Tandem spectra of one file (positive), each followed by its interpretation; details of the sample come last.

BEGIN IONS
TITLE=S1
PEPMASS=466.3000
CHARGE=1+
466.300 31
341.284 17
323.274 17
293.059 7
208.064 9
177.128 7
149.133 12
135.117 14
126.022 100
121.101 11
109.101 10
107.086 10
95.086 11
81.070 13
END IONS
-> Composition C26H44NO4S+; not identified further. Retention 2.9 min.
Peaks:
- 466.300 C26H44NO4S+ precursor
- 341.284 C24H37O+
- 323.274 C24H35+
- 208.064 C7H14NO4S+
- 177.128 C12H17O+
- 149.133 C11H17+
- 135.117 C10H15+
- 126.022 C2H8NO3S+
- 121.101 C9H13+
- 109.101 C8H13+
- 107.086 C8H11+
- 95.086 C7H11+
- 81.070 C6H9+

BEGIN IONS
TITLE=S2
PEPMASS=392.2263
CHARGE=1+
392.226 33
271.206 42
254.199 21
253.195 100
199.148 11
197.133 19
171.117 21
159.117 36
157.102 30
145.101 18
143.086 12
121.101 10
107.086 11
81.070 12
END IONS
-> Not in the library, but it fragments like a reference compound (CC(C=CC1=C(C)CCCC1(C)C)=CC=CC(C)=CCN(C)CCS(=O)(=O)O) offset by -16.0313 = -CH4. Likely C22H33NO3S, observed as [M+H]+. The formula is firmer than the structure. Retention 2.6 min.
Peaks:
- 392.226 C22H34NO3S+ precursor
- 253.195 C19H25+
- 199.148 C15H19+
- 197.133 C15H17+
- 171.117 C13H15+
- 159.117 C12H15+
- 157.102 C12H13+
- 145.101 C11H13+
- 143.086 C11H11+
- 121.101 C9H13+
- 107.086 C8H11+
- 81.070 C6H9+

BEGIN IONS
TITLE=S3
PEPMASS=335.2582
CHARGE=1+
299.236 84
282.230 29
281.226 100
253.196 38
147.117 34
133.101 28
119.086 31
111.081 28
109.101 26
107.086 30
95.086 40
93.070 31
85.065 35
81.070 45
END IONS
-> Level 3: related to the [M+H]+ ion of pregnenolone, CC(=O)C1CCC2C3CC=C4CC(O)CCC4(C)C3CCC12C, with +H2O (+18.0106 Da). That gives C21H35O3+. The scaffold is a hypothesis. Retention 2.9 min.
Peaks:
- 299.236 C21H31O+ loss of 2 H2O
- 281.226 C21H29+ loss of 3 H2O
- 147.117 C11H15+
- 133.101 C10H13+
- 119.086 C9H11+
- 111.081 C7H11O+
- 109.101 C8H13+
- 107.086 C8H11+
- 95.086 C7H11+
- 93.070 C7H9+
- 85.065 C5H9O+
- 81.070 C6H9+

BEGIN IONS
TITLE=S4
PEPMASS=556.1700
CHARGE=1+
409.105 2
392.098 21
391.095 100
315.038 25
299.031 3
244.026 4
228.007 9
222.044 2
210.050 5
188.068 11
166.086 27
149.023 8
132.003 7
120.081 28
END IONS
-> Not annotated. Retention 0.6 min.

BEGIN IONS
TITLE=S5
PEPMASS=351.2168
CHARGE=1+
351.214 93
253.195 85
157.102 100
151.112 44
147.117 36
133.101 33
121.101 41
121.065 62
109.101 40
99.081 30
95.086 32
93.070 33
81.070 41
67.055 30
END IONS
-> Not annotated. Retention 2.8 min.

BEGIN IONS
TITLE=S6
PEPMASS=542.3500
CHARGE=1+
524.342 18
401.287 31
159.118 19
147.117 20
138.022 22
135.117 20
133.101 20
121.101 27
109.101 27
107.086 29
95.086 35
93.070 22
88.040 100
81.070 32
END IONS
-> C29H52NO6S+; most likely C29H51NO6S as [M+H]+. No structure assigned. Likely class: Steroids and steroid derivatives. Retention 3.0 min.
Peaks:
- 524.342 C29H50NO5S+ loss of H2O
- 401.287 C26H41OS+
- 159.118 C12H15+
- 147.117 C11H15+
- 138.022 C3H8NO3S+
- 135.117 C10H15+
- 133.101 C10H13+
- 121.101 C9H13+
- 109.101 C8H13+
- 107.086 C8H11+
- 95.086 C7H11+
- 93.070 C7H9+
- 88.040 C3H6NO2+
- 81.070 C6H9+

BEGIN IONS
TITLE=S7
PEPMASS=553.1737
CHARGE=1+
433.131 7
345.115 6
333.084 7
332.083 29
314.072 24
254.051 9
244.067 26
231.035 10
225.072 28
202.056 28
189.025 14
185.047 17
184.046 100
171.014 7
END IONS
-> No annotation. Retention 0.3 min.

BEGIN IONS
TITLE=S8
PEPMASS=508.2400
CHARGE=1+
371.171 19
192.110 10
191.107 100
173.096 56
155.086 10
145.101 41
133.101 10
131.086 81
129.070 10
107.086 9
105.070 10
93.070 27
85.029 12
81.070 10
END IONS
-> C22H38NO12+; most likely C22H34O12 as [M+NH4]+. No structure assigned. Retention 2.9 min.
Peaks:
- 371.171 C18H27O8+
- 191.107 C12H15O2+
- 173.096 C12H13O+
- 155.086 C12H11+
- 145.101 C11H13+
- 133.101 C10H13+
- 131.086 C10H11+
- 129.070 C10H9+
- 107.086 C8H11+
- 105.070 C8H9+
- 93.070 C7H9+
- 85.029 C4H5O2+
- 81.070 C6H9+

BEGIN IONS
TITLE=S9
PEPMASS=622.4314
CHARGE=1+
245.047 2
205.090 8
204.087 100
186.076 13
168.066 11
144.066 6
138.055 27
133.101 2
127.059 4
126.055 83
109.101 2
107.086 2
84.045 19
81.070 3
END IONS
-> Composition C35H60NO8+; not identified further. Retention 3.0 min.
Peaks:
- 204.087 C8H14NO5+
- 186.076 C8H12NO4+
- 168.066 C8H10NO3+
- 144.066 C6H10NO3+
- 138.055 C7H8NO2+
- 126.055 C6H8NO2+
- 84.045 C4H6NO+

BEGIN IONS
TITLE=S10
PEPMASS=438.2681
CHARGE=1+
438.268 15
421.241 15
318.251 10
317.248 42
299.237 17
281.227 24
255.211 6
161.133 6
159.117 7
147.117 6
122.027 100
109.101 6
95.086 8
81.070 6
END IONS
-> C24H40NO4S+; most likely C24H39NO4S as [M+H]+. No structure assigned. Retention 2.8 min.
Ranked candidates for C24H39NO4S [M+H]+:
- CC(=O)C1C(SCC(N)C(=O)O)CC2C3CCC4CC(O)CCC4(C)C3CCC21C (in silico), p=12%
- something else, p=88%
Peaks:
- 438.268 C24H40NO4S+ precursor
- 421.241 C24H37O4S+ loss of NH3
- 317.248 C21H33O2+
- 299.237 C21H31O+
- 281.227 C21H29+
- 255.211 C19H27+
- 161.133 C12H17+
- 159.117 C12H15+
- 147.117 C11H15+
- 122.027 C3H8NO2S+
- 109.101 C8H13+
- 95.086 C7H11+
- 81.070 C6H9+

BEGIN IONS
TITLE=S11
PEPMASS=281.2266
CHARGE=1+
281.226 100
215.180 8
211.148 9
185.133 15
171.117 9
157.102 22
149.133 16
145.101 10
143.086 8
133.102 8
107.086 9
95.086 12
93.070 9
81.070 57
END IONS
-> Composition C21H29+; not identified further. Retention 2.7 min.
Peaks:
- 281.226 C21H29+ precursor
- 215.180 C16H23+ loss of C5H6
- 211.148 C16H19+ loss of C5H10
- 185.133 C14H17+ loss of C7H12
- 171.117 C13H15+
- 157.102 C12H13+
- 149.133 C11H17+
- 145.101 C11H13+
- 143.086 C11H11+
- 133.102 C10H13+
- 107.086 C8H11+
- 95.086 C7H11+
- 93.070 C7H9+
- 81.070 C6H9+

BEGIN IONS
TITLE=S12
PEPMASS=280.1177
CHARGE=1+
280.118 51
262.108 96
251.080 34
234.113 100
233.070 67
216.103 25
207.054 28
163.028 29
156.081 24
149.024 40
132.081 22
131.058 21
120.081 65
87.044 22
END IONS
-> Composition C14H18NO5+; not identified further. Retention 0.6 min.
Peaks:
- 280.118 C14H18NO5+ precursor
- 262.108 C14H16NO4+ loss of H2O
- 251.080 C12H13NO5+•
- 234.113 C13H16NO3+ loss of CH2O2
- 233.070 C12H11NO4+•
- 216.103 C13H14NO2+ loss of CH2O2 + H2O
- 207.054 C10H9NO4+•
- 156.081 C11H10N+
- 149.024 C8H5O3+
- 132.081 C9H10N+
- 120.081 C8H10N+
- 87.044 C4H7O2+

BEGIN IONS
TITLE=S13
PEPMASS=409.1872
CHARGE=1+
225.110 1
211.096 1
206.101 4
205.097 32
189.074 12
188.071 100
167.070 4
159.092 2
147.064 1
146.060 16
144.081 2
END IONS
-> Composition C22H25N4O4+; not identified further. Retention 1.0 min.
Ranked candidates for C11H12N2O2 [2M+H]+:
- Tryptophan, NC(Cc1c[nH]c2ccccc12)C(=O)O, p=30%
- something else, p=70%
Peaks:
- 205.097 C11H13N2O2+
- 188.071 C11H10NO2+
- 167.070 C9H11O3+
- 146.060 C9H8NO+

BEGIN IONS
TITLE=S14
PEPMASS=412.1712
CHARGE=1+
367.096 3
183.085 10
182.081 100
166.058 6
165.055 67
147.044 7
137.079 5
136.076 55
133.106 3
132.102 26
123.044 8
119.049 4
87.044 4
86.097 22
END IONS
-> C18H26N3O8+; most likely C18H25N3O8 as [M+H]+. No structure assigned. Retention 0.4 min.
Ranked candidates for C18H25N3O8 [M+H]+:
- Glu-Thr-Tyr, CC(O)C(NC(=O)C(N)CCC(=O)O)C(=O)NC(Cc1ccc(O)cc1)C(=O)O, p=10%
- something else, p=90%
Peaks:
- 182.081 C9H12NO3+
- 165.055 C9H9O3+
- 147.044 C9H7O2+
- 136.076 C8H10NO+
- 132.102 C6H14NO2+
- 123.044 C7H7O2+
- 119.049 C8H7O+
- 87.044 C4H7O2+
- 86.097 C5H12N+

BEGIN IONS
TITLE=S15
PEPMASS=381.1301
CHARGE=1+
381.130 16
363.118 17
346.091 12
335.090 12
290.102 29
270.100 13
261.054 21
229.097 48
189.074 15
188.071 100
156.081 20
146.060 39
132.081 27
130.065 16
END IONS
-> C17H21N2O8+; most likely C17H20N2O8 as [M+H]+. No structure assigned. Retention 1.1 min.
Ranked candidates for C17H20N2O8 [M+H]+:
- O=C(O)C(Cc1c[nH]c2ccccc12)NC(=O)C1OC(O)C(O)C(O)C1O (in silico), p=6%
- NC(Cc1cn(C2OC(C(=O)O)C(O)C(O)C2O)c2ccccc12)C(=O)O (in silico), p=4%
- something else, p=90%
Peaks:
- 381.130 C17H21N2O8+ precursor
- 363.118 C17H19N2O7+ loss of H2O
- 346.091 C17H16NO7+ loss of H2O + NH3
- 335.090 C15H15N2O7+ loss of C2H6O
- 290.102 C15H16NO5+ loss of C2H5NO3
- 270.100 C15H14N2O3+•
- 229.097 C13H13N2O2+
- 188.071 C11H10NO2+
- 156.081 C11H10N+
- 146.060 C9H8NO+
- 132.081 C9H10N+
- 130.065 C9H8N+

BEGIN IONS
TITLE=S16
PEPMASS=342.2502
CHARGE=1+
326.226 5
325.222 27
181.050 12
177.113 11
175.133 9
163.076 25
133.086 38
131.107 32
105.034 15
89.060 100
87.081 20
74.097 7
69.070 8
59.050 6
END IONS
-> C15H36NO7+; most likely C15H32O7 as [M+NH4]+. No structure assigned. Retention 2.3 min.
Ranked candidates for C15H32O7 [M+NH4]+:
- CCCOCCOCCOCCOCCOCCOCCO, p=38%
- CC(C)OCCOCCOCCOCCOCCOCCO, p=4%
- something else, p=58%
Peaks:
- 325.222 C15H33O7+ loss of NH3
- 177.113 C8H17O4+
- 175.133 C9H19O3+
- 163.076 C10H11O2+
- 133.086 C6H13O3+
- 131.107 C7H15O2+
- 105.034 C7H5O+
- 89.060 C4H9O2+
- 87.081 C5H11O+
- 69.070 C5H9+
- 59.050 C3H7O+

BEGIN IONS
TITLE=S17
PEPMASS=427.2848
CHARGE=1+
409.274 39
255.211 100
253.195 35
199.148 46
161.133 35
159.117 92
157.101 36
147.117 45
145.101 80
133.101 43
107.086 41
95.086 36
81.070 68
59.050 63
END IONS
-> Composition C27H39O4+; not identified further. Retention 2.9 min.
Peaks:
- 409.274 C27H37O3+ loss of H2O
- 255.211 C19H27+
- 253.195 C19H25+
- 199.148 C15H19+
- 161.133 C12H17+
- 159.117 C12H15+
- 157.101 C12H13+
- 147.117 C11H15+
- 145.101 C11H13+
- 133.101 C10H13+
- 107.086 C8H11+
- 95.086 C7H11+
- 81.070 C6H9+
- 59.050 C3H7O+

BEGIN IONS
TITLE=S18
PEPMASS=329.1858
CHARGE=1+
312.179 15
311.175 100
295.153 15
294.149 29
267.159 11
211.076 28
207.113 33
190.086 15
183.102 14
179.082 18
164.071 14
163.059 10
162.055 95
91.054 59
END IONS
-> Level 3: C19H24N2O3 | [M+H]+ | labetalol or isomer | CC(CCc1ccccc1)NCC(O)c1ccc(O)c(C(N)=O)c1. Retention 2.4 min.
Peaks:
- 311.175 C19H23N2O2+ loss of H2O
- 294.149 C19H20NO2+ loss of H2O + NH3
- 207.113 C11H15N2O2+
- 190.086 C11H12NO2+
- 179.082 C9H11N2O2+
- 164.071 C9H10NO2+
- 162.055 C9H8NO2+
- 91.054 C7H7+

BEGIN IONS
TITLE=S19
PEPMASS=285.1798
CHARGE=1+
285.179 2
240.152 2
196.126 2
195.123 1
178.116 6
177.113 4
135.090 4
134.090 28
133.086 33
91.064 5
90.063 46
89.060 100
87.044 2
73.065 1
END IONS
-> No annotation. Retention 1.6 min.

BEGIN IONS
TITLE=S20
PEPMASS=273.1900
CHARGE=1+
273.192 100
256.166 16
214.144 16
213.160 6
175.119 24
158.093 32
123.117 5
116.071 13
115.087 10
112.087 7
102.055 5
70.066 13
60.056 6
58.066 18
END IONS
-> C12H24N4O3, [M+H]+: Arg-C6:0 or an isomer (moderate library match). CCCCCC(=O)NC(CCCNC(=N)N)C(=O)O. Retention 1.7 min.
Peaks:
- 273.192 C12H25N4O3+ precursor
- 256.166 C12H22N3O3+ loss of NH3
- 214.144 C11H20NO3+ loss of CH5N3
- 213.160 C11H21N2O2+ loss of CH4N2O
- 175.119 C6H15N4O2+ loss of C6H10O
- 158.093 C6H12N3O2+
- 116.071 C5H10NO2+
- 115.087 C5H11N2O+
- 112.087 C5H10N3+
- 70.066 C4H8N+

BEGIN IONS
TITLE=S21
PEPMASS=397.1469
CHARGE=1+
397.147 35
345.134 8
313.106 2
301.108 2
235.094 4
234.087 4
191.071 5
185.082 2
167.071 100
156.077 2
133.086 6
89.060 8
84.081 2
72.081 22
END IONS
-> C17H26NaO9+; most likely C17H26O9 as [M+Na]+. No structure assigned. Retention 1.7 min.
Peaks:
- 397.147 C17H26NaO9+ precursor
- 191.071 C11H11O3+
- 167.071 C9H11O3+
- 133.086 C6H13O3+
- 89.060 C4H9O2+

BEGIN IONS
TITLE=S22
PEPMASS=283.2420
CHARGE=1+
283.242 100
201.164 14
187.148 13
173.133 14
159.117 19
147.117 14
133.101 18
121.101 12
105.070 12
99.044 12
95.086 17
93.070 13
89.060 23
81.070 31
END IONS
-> Composition C21H31+; not identified further. Retention 2.6 min.
Ranked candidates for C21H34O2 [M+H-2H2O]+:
- C=CC1CCC2C3C(O)CC4CC(O)CCC4(C)C3CCC12C, p=8%
- C=CC1CCC2C3CCC4CC(O)CCC4(C)C3CC(O)C12C, p=8%
- something else, p=84%
Peaks:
- 283.242 C21H31+ precursor
- 201.164 C15H21+ loss of C6H10
- 187.148 C14H19+ loss of C7H12
- 173.133 C13H17+
- 159.117 C12H15+
- 147.117 C11H15+
- 133.101 C10H13+
- 121.101 C9H13+
- 105.070 C8H9+
- 95.086 C7H11+
- 93.070 C7H9+
- 81.070 C6H9+

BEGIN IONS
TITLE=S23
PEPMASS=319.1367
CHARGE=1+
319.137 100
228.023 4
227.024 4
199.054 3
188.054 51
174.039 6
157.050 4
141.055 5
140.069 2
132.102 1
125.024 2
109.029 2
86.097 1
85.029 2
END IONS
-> No confident match or formula. Retention 0.5 min.

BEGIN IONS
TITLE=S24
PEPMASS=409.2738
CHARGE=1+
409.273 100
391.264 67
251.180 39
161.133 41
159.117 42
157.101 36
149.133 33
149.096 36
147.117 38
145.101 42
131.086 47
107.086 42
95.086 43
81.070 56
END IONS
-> Tentative composition C27H37O3+. Retention 2.9 min.
Peaks:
- 409.273 C27H37O3+ precursor
- 391.264 C27H35O2+ loss of H2O
- 251.180 C19H23+
- 161.133 C12H17+
- 159.117 C12H15+
- 157.101 C12H13+
- 149.133 C11H17+
- 149.096 C10H13O+
- 147.117 C11H15+
- 145.101 C11H13+
- 131.086 C10H11+
- 107.086 C8H11+
- 95.086 C7H11+
- 81.070 C6H9+

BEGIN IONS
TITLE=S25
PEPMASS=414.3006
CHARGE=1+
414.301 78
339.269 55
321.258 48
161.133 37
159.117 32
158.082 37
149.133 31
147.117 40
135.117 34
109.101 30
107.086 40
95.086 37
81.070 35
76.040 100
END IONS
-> Level 2: Glycoursodeoxycholic acid | C26H43NO5 | [M+H-2H2O]+ | CC(CCC(=O)NCC(=O)O)C1CCC2C3C(O)CC4CC(O)CCC4(C)C3CCC12C. Retention 2.7 min.
Peaks:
- 414.301 C26H40NO3+ precursor
- 339.269 C24H35O+ loss of C2H5NO2
- 321.258 C24H33+ loss of C2H7NO3
- 161.133 C12H17+
- 159.117 C12H15+
- 158.082 C7H12NO3+ (piece *C(C)CCC(=O)NCC(=O)O)
- 149.133 C11H17+
- 147.117 C11H15+
- 135.117 C10H15+
- 109.101 C8H13+
- 107.086 C8H11+
- 95.086 C7H11+
- 81.070 C6H9+
- 76.040 C2H6NO2+

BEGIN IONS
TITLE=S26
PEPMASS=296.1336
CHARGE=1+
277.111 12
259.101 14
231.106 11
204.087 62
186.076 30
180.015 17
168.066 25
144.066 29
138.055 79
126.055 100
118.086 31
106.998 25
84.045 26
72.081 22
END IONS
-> C11H22NO8+; most likely C11H21NO8 as [M+H]+. No structure assigned. Retention 0.4 min.
Peaks:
- 204.087 C8H14NO5+ loss of C3H8O3
- 186.076 C8H12NO4+
- 180.015 C4H6NO7+
- 168.066 C8H10NO3+
- 144.066 C6H10NO3+
- 138.055 C7H8NO2+
- 126.055 C6H8NO2+
- 118.086 C5H12NO2+
- 106.998 C2H3O5+
- 84.045 C4H6NO+
- 72.081 C4H10N+

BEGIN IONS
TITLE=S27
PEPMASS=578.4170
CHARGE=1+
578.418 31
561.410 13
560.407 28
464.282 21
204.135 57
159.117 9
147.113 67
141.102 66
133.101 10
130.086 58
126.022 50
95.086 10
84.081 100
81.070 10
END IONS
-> C32H56N3O6+; most likely C32H55N3O6 as [M+H]+. No structure assigned. Retention 3.0 min.
Ranked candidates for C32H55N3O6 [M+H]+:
- CC(CCC(=O)NCC(=O)O)C1CCC2C3C(O)CC4CC(NC(CCCCN)C(=O)O)CCC4(C)C3CCC12C, p=6%
- CC(CCC(=O)NCC(=O)NC(CCCCN)C(=O)O)C1CCC2C3CCC4CC(O)CCC4(C)C3CC(O)C12C, p=5%
- something else, p=89%
Peaks:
- 578.418 C32H56N3O6+ precursor
- 560.407 C32H54N3O5+ loss of H2O
- 204.135 C8H18N3O3+
- 159.117 C12H15+
- 147.113 C6H15N2O2+
- 141.102 C7H13N2O+
- 133.101 C10H13+
- 130.086 C6H12NO2+
- 95.086 C7H11+
- 84.081 C5H10N+
- 81.070 C6H9+

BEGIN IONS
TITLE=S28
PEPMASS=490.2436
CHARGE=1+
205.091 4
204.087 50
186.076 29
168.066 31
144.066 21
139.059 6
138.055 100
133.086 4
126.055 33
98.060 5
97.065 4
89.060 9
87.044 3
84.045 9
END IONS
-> Composition C26H36NO8+; not identified further. Retention 2.3 min.
Peaks:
- 204.087 C8H14NO5+
- 186.076 C8H12NO4+
- 168.066 C8H10NO3+
- 144.066 C6H10NO3+
- 138.055 C7H8NO2+
- 126.055 C6H8NO2+
- 98.060 C5H8NO+
- 89.060 C4H9O2+
- 84.045 C4H6NO+

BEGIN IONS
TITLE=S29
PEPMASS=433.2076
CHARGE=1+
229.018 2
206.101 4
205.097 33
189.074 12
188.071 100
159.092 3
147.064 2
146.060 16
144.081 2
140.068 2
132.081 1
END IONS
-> C21H29N4O6+; most likely C21H28N4O6 as [M+H]+. No structure assigned. Retention 1.0 min.
Peaks:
- 205.097 C11H13N2O2+
- 188.071 C11H10NO2+
- 146.060 C9H8NO+

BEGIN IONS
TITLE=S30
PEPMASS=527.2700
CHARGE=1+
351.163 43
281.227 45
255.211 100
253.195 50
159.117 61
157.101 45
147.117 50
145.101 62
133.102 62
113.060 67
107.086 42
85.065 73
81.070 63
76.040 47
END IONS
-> C33H36FN2O3+ fits the precursor and fragments; [M+H]+ of C33H35FN2O3. Structure not assigned. Retention 2.7 min.
Peaks:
- 113.060 C6H9O2+
- 85.065 C5H9O+
- 81.070 C6H9+
- 76.040 C2H6NO2+

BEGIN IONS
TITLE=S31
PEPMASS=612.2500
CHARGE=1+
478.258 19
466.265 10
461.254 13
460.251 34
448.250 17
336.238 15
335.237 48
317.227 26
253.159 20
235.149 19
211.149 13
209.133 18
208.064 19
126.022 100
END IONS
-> C26H46NO11S2+; most likely C26H45NO11S2 as [M+H]+. No structure assigned. Retention 1.6 min.
Peaks:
- 460.251 C23H40O7S+•
- 335.237 C24H31O+
- 317.227 C24H29+
- 253.159 C18H21O+
- 235.149 C18H19+
- 211.149 C16H19+
- 209.133 C16H17+
- 208.064 C7H14NO4S+
- 126.022 C2H8NO3S+

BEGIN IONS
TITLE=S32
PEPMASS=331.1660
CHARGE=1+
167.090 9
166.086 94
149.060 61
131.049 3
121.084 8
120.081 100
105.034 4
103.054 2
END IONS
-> Composition C18H23N2O4+; not identified further. Retention 0.6 min.
Peaks:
- 166.086 C9H12NO2+
- 149.060 C9H9O2+
- 120.081 C8H10N+

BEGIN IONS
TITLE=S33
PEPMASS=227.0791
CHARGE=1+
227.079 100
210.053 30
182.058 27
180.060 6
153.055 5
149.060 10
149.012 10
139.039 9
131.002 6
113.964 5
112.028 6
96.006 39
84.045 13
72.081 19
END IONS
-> Composition C11H12N2NaO2+; not identified further. Retention 1.1 min.
Ranked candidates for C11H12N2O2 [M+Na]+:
- Tryptophan, NC(Cc1c[nH]c2ccccc12)C(=O)O, p=26%
- something else, p=74%
Peaks:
- 227.079 C11H12N2NaO2+ precursor
- 210.053 C11H9NNaO2+ loss of NH3
- 182.058 C10H9NNaO+ loss of CH3NO
- 153.055 C9H8NNa+•
- 149.060 C9H9O2+ loss of C2H3N2Na
- 139.039 C8H6NNa+•
- 96.006 C2H3NNaO2+
- 84.045 C4H6NO+

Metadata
Organism or sample type: Homo sapiens
Instrument: Q Exactive
Study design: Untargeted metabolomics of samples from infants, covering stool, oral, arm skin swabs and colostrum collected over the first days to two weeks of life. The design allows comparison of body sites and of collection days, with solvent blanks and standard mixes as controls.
This injection: time: day 1; method: C18 reverse phase, positive ESI, Q Exactive; extract: ethanol-water (9:1); material: feces
